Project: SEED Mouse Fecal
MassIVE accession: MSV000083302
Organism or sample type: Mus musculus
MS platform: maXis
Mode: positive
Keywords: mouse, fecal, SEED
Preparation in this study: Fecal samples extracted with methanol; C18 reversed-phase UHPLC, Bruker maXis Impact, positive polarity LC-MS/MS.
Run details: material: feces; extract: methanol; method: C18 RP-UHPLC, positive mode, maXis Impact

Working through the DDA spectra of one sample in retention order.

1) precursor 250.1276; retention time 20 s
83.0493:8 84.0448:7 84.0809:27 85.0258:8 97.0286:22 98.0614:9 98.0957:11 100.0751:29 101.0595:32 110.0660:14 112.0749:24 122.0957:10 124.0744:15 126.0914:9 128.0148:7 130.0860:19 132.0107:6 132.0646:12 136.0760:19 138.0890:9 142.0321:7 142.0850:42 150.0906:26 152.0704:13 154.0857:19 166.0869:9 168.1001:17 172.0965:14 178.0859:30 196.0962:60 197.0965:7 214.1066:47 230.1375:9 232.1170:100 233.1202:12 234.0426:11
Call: C10H20NO6+; most likely C10H19NO6 as [M+H]+. No structure assigned. (p = 0.97).
Possible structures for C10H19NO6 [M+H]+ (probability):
- O=C(O)CCCCNCC1(O)OCC(O)C1O (0.15)
- O=C(O)CCCCNCC(=O)C(O)C(O)CO (in silico) (0.08)
- other (0.77)
Peak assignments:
- 232.1170: C10H18NO5+ loss of H2O
- 214.1066: C10H16NO4+ loss of 2 H2O
- 196.0962: C10H14NO3+ loss of 3 H2O
- 178.0859: C10H12NO2+ loss of H8O4
- 172.0965: C8H14NO3+ loss of C2H6O3
- 168.1001: C9H14NO2+ loss of CH6O4
- 166.0869: C9H12NO2+ loss of CH8O4
- 154.0857: C8H12NO2+ loss of C2H8O4
- 152.0704: C8H10NO2+ loss of C2H10O4
- 150.0906: C9H12NO+
- 142.0850: C7H12NO2+
- 142.0321: C2H8NO6+
- 138.0890: C8H12NO+
- 136.0760: C8H10NO+
- 132.0646: C5H10NO3+
- 130.0860: C6H12NO2+
- 126.0914: C7H12NO+
- 124.0744: C7H10NO+
- 122.0957: C8H12N+
- 112.0749: C6H10NO+
- 101.0595: C5H9O2+
- 100.0751: C5H10NO+
- 98.0957: C6H12N+
- 97.0286: C5H5O2+
- 84.0809: C5H10N+
- 84.0448: C4H6NO+
- 83.0493: C5H7O+

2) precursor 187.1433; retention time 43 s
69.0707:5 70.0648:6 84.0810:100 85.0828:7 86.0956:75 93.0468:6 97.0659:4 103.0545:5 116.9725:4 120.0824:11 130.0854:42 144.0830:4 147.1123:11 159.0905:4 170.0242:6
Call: Composition C9H19N2O2+; not identified further. (p = 0.99).
Peak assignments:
- 147.1123: C6H15N2O2+ loss of C3H4
- 130.0854: C6H12NO2+ loss of C3H7N
- 97.0659: C6H9O+ loss of C3H10N2O
- 86.0956: C5H12N+
- 84.0810: C5H10N+
- 70.0648: C4H8N+
- 69.0707: C5H9+

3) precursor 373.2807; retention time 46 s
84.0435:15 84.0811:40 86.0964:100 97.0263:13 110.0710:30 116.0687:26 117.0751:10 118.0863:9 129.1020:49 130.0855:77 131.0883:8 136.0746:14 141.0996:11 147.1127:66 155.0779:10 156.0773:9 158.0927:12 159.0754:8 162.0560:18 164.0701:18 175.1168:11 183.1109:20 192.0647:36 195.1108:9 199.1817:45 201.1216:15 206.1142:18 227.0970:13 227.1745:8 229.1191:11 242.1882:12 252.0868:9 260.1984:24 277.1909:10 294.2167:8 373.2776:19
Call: Tentative: isoleucylisoleucyllysine (C18H36N4O4, [M+H]+), CCC(C)C(N)C(=O)NC(C(=O)NC(CCCCN)C(=O)O)C(C)CC, or a close isomer.
Peak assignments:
- 373.2776: precursor
- 260.1984: C17H26NO+
- 242.1882: C17H24N+
- 227.1745: C12H23N2O2+
- 183.1109: C9H15N2O2+
- 164.0701: C9H10NO2+
- 147.1127: C6H15N2O2+
- 136.0746: C8H10NO+
- 130.0855: C6H12NO2+
- 129.1020: C6H13N2O+
- 118.0863: C5H12NO2+
- 110.0710: C5H8N3+
- 86.0964: C5H12N+
- 84.0811: C5H10N+
- 84.0435: C4H6NO+
